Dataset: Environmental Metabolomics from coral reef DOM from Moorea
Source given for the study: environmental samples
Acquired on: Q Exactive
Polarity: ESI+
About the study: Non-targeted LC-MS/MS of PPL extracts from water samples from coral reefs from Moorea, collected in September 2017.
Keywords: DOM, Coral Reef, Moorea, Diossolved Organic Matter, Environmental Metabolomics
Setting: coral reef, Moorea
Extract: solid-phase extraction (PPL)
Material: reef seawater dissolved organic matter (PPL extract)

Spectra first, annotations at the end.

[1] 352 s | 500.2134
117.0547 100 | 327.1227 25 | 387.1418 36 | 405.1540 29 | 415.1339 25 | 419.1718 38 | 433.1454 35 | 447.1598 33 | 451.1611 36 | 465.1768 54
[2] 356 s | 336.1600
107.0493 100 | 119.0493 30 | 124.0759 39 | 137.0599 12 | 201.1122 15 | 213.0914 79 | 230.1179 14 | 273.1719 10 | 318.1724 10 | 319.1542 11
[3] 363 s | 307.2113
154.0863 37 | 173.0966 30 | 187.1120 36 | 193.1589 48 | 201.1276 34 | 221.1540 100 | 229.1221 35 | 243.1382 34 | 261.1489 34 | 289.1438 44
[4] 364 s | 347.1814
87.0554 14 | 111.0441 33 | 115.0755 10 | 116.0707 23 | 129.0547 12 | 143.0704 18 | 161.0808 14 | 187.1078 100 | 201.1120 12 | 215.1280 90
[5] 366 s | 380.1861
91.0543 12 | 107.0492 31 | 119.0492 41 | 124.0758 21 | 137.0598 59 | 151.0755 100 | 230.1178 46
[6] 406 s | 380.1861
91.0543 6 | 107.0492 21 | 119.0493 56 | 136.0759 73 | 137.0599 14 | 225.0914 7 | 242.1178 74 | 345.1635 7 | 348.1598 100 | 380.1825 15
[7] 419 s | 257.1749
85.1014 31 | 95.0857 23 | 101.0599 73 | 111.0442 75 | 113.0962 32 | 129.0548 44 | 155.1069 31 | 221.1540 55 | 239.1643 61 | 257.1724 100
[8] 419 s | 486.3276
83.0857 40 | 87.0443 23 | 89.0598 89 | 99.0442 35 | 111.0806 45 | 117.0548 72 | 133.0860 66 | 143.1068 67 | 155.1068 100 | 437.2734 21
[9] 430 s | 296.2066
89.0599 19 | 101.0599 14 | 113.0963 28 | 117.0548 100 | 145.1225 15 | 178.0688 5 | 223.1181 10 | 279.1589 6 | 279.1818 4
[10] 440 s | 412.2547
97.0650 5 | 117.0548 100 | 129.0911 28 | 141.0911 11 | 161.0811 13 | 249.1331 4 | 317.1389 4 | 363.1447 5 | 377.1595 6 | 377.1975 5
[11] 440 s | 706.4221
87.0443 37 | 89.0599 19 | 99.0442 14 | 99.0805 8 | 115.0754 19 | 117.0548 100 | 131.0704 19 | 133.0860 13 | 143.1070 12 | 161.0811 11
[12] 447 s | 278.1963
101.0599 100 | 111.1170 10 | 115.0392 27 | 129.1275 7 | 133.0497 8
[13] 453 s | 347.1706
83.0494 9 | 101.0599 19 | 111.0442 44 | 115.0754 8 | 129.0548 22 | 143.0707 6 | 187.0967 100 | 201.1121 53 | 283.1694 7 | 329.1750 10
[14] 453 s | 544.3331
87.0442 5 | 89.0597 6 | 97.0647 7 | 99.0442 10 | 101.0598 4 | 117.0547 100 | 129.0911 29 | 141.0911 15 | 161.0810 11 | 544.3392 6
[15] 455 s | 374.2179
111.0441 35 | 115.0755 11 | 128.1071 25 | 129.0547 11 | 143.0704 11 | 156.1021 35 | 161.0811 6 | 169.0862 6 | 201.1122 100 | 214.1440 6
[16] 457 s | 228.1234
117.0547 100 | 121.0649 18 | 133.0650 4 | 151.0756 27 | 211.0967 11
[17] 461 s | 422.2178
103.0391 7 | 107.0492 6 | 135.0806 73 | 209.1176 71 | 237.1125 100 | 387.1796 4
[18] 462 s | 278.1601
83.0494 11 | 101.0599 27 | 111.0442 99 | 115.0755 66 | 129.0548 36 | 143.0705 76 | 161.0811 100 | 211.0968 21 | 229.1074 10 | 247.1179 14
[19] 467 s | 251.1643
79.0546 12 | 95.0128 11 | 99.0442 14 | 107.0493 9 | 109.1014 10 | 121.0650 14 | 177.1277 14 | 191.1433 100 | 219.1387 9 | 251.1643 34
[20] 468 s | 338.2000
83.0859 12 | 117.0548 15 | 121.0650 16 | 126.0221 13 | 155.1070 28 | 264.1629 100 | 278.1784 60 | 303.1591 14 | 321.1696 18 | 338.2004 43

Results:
1 (500.2134): Ion C23H34NO11+, likely [M+NH4]+ of C23H30O11; structure open.
Peak formulas, by exact mass: m/z 465.1768 C23H29O10+ (loss of H2O + NH3) | m/z 451.1611 C22H27O10+ (loss of CH7NO) | m/z 419.1718 C22H27O8+ (loss of CH7NO3) | m/z 405.1540 C21H25O8+ (loss of C2H9NO3) | m/z 117.0547 C5H9O3+
2 (336.1600): Ion C21H22NO3+, likely [M+H]+ of C21H21NO3; structure open. (p = 0.94).
Peak formulas, by exact mass: m/z 230.1179 C14H16NO2+ (loss of C7H6O) | m/z 213.0914 C14H13O2+ (loss of C7H9NO) | m/z 137.0599 C8H9O2+ (loss of C13H13NO) | m/z 124.0759 C7H10NO+ | m/z 119.0493 C8H7O+ | m/z 107.0493 C7H7O+
3 (307.2113): Ion formula C15H31O6+; adduct and structure open. This ion alone may not settle the call.
Peak formulas, by exact mass: m/z 221.1540 C14H21O2+ (loss of CH10O4) | m/z 193.1589 C13H21O+ (loss of C2H10O5)
4 (347.1814): Ion C15H27N2O7+, likely [M+H]+ of C15H26N2O7; structure open. Class: Carboxylic acids and derivatives. (p = 0.89).
Peak formulas, by exact mass: m/z 215.1280 C11H19O4+ (loss of C4H8N2O3) | m/z 201.1120 C10H17O4+ (loss of C5H10N2O3) | m/z 187.1078 C8H15N2O3+ (loss of C7H12O4) | m/z 161.0808 C7H13O4+ (loss of C8H14N2O3) | m/z 143.0704 C7H11O3+ | m/z 129.0547 C6H9O3+ | m/z 116.0707 C5H10NO2+ | m/z 115.0755 C6H11O2+ | m/z 111.0441 C6H7O2+ | m/z 87.0554 C3H7N2O+
5 (380.1861): Ion C23H26NO4+, likely [M+H]+ of C23H25NO4; structure open.
Peak formulas, by exact mass: m/z 230.1178 C14H16NO2+ (loss of C9H10O2) | m/z 151.0755 C9H11O2+ | m/z 137.0598 C8H9O2+ | m/z 124.0758 C7H10NO+ | m/z 119.0492 C8H7O+ | m/z 107.0492 C7H7O+ | m/z 91.0543 C7H7+
6 (380.1861): Ion C23H26NO4+, likely [M+H]+ of C23H25NO4; structure open. Class: Benzene and substituted derivatives. (p = 1.00).
Peak formulas, by exact mass: m/z 380.1825 C23H26NO4+ (precursor) | m/z 348.1598 C22H22NO3+ (loss of CH4O) | m/z 242.1178 C15H16NO2+ (loss of C8H10O2) | m/z 225.0914 C15H13O2+ (loss of C8H13NO2) | m/z 137.0599 C8H9O2+ | m/z 136.0759 C8H10NO+ | m/z 119.0493 C8H7O+ | m/z 107.0492 C7H7O+ | m/z 91.0543 C7H7+
7 (257.1749): No annotation.
8 (486.3276): Ion C22H48NO10+, likely [M+NH4]+ of C22H44O10; structure open. (p = 0.97).
Peak formulas, by exact mass: m/z 155.1068 C9H15O2+ | m/z 143.1068 C8H15O2+ | m/z 133.0860 C6H13O3+ | m/z 117.0548 C5H9O3+ | m/z 111.0806 C7H11O+ | m/z 99.0442 C5H7O2+ | m/z 89.0598 C4H9O2+ | m/z 87.0443 C4H7O2+ | m/z 83.0857 C6H11+
9 (296.2066): Ion C13H30NO6+, likely [M+NH4]+ of C13H26O6; structure open. Class: Carboxylic acids and derivatives. (p = 0.90).
Peak formulas, by exact mass: m/z 223.1181 C9H19O6+ (loss of C4H11N) | m/z 145.1225 C8H17O2+ (loss of C5H13NO4) | m/z 117.0548 C5H9O3+ (loss of C8H21NO3) | m/z 113.0963 C7H13O+ (loss of C6H17NO5) | m/z 101.0599 C5H9O2+ (loss of C8H21NO4) | m/z 89.0599 C4H9O2+
Possible structures for C13H26O6 [M+NH4]+ (probability): methyl 2-[2-[2-(2-butoxyethoxy)ethoxy]ethoxy]acetate, CCCCOCCOCCOCCOCC(=O)OC: 44% | 3-[2-[2-(2-butoxyethoxy)ethoxy]ethoxy]propanoic acid, CCCCOCCOCCOCCOCCC(=O)O: 3% | other: 53%
10 (412.2547): Ion C18H38NO9+, likely [M+NH4]+ of C18H34O9; structure open. (p = 0.99).
Peak formulas, by exact mass: m/z 249.1331 C11H21O6+ (loss of C7H17NO3) | m/z 161.0811 C7H13O4+ | m/z 141.0911 C8H13O2+ | m/z 129.0911 C7H13O2+ | m/z 117.0548 C5H9O3+ | m/z 97.0650 C6H9O+
11 (706.4221): Ion C31H64NO16+, likely [M+NH4]+ of C31H60O16; structure open.
Peak formulas, by exact mass: m/z 161.0811 C7H13O4+ | m/z 143.1070 C8H15O2+ | m/z 133.0860 C6H13O3+ | m/z 131.0704 C6H11O3+ | m/z 117.0548 C5H9O3+ | m/z 115.0754 C6H11O2+ | m/z 99.0805 C6H11O+ | m/z 99.0442 C5H7O2+ | m/z 89.0599 C4H9O2+ | m/z 87.0443 C4H7O2+
12 (278.1963): Ion formula C13H28NO5+; adduct and structure open.
Peak formulas, by exact mass: m/z 133.0497 C5H9O4+ (loss of C8H19NO) | m/z 129.1275 C8H17O+ (loss of C5H11NO4) | m/z 115.0392 C5H7O3+ (loss of C8H21NO2) | m/z 111.1170 C8H15+ (loss of C5H13NO5) | m/z 101.0599 C5H9O2+ (loss of C8H19NO3)
13 (347.1706): Ion C16H27O8+, likely [M+H]+ of C16H26O8; structure open. (p = 0.93).
Peak formulas, by exact mass: m/z 201.1121 C10H17O4+ (loss of C6H10O4) | m/z 187.0967 C9H15O4+ (loss of C7H12O4) | m/z 143.0707 C7H11O3+ | m/z 129.0548 C6H9O3+ | m/z 115.0754 C6H11O2+ | m/z 111.0442 C6H7O2+ | m/z 101.0599 C5H9O2+ | m/z 83.0494 C5H7O+
14 (544.3331): Ion C24H50NO12+, likely [M+NH4]+ of C24H46O12; structure open. Class: Carboxylic acids and derivatives.
Peak formulas, by exact mass: m/z 544.3392 C24H50NO12+ (precursor) | m/z 161.0810 C7H13O4+ | m/z 141.0911 C8H13O2+ | m/z 129.0911 C7H13O2+ | m/z 117.0547 C5H9O3+ | m/z 101.0598 C5H9O2+ | m/z 99.0442 C5H7O2+ | m/z 97.0647 C6H9O+ | m/z 89.0597 C4H9O2+ | m/z 87.0442 C4H7O2+
15 (374.2179): Tentative composition C18H32NO7+. (p = 0.84).
Peak formulas, by exact mass: m/z 214.1440 C11H20NO3+ (loss of C7H12O4) | m/z 201.1122 C10H17O4+ (loss of C8H15NO3) | m/z 169.0862 C9H13O3+ | m/z 161.0811 C7H13O4+ | m/z 156.1021 C8H14NO2+ | m/z 143.0704 C7H11O3+ | m/z 129.0547 C6H9O3+ | m/z 128.1071 C7H14NO+ | m/z 115.0755 C6H11O2+ | m/z 111.0441 C6H7O2+
16 (228.1234): Ion formula C11H18NO4+; adduct and structure open. Class: Phenol ethers.
Peak formulas, by exact mass: m/z 211.0967 C11H15O4+ (loss of NH3) | m/z 151.0756 C9H11O2+ (loss of C2H7NO2) | m/z 133.0650 C9H9O+ (loss of C2H9NO3) | m/z 121.0649 C8H9O+ (loss of C3H9NO3) | m/z 117.0547 C5H9O3+ (loss of C6H9NO)
17 (422.2178): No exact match. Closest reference: Bisphenol A (2,3-dihydroxypropyl) glycidyl ether, CC(C)(c1ccc(OCC(O)CO)cc1)c1ccc(OCC2CO2)cc1 ([M+NH4]+ 376.2118), shifted by +46.0055 (+CH2O2). 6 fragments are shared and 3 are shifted. So [M+NH4]+ of C22H28O7. The scaffold is a hypothesis.
Peak formulas, by exact mass: m/z 387.1796 C22H27O6+ (loss of H2O + NH3) | m/z 237.1125 C13H17O4+ (loss of C9H15NO3) | m/z 209.1176 C12H17O3+ | m/z 135.0806 C9H11O+ | m/z 107.0492 C7H7O+
18 (278.1601): Ion formula C12H24NO6+; adduct and structure open.
Peak formulas, by exact mass: m/z 247.1179 C11H19O6+ (loss of CH5N) | m/z 229.1074 C11H17O5+ (loss of CH7NO) | m/z 211.0968 C11H15O4+ (loss of CH9NO2) | m/z 161.0811 C7H13O4+ (loss of C5H11NO2) | m/z 143.0705 C7H11O3+ (loss of C5H13NO3) | m/z 129.0548 C6H9O3+ (loss of C6H15NO3) | m/z 115.0755 C6H11O2+ (loss of C6H13NO4) | m/z 111.0442 C6H7O2+ (loss of C6H17NO4) | m/z 101.0599 C5H9O2+ (loss of C7H15NO4) | m/z 83.0494 C5H7O+ (loss of C7H17NO5)
19 (251.1643): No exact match. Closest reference: Canangalia H, COC(=O)C=C(C)CCC1C(C)(O)CCC(O)C1(C)C ([M+H-2H2O]+ 249.1849), shifted by +1.9793 (+O -CH2). (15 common, 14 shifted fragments) That gives C15H23O3+. Treat the relationship as a lead only.
Peak formulas, by exact mass: m/z 251.1643 C15H23O3+ (precursor) | m/z 219.1387 C14H19O2+ (loss of CH4O) | m/z 191.1433 C13H19O+ (loss of C2H4O2) | m/z 177.1277 C12H17O+ (loss of C3H6O2) | m/z 121.0650 C8H9O+ (loss of C7H14O2) | m/z 109.1014 C8H13+ (loss of C7H10O3) | m/z 107.0493 C7H7O+ (loss of C8H16O2) | m/z 99.0442 C5H7O2+ (loss of C10H16O) | m/z 79.0546 C6H7+ (loss of C9H16O3)
20 (338.2000): Tentative composition C15H32NO5S+. (p = 0.63).
Peak formulas, by exact mass: m/z 338.2004 C15H32NO5S+ (precursor) | m/z 278.1784 C13H28NO3S+ (loss of C2H4O2) | m/z 264.1629 C12H26NO3S+ (loss of C3H6O2) | m/z 155.1070 C9H15O2+ (loss of C6H17NO3S) | m/z 126.0221 C2H8NO3S+ | m/z 121.0650 C8H9O+ | m/z 117.0548 C5H9O3+ | m/z 83.0859 C6H11+
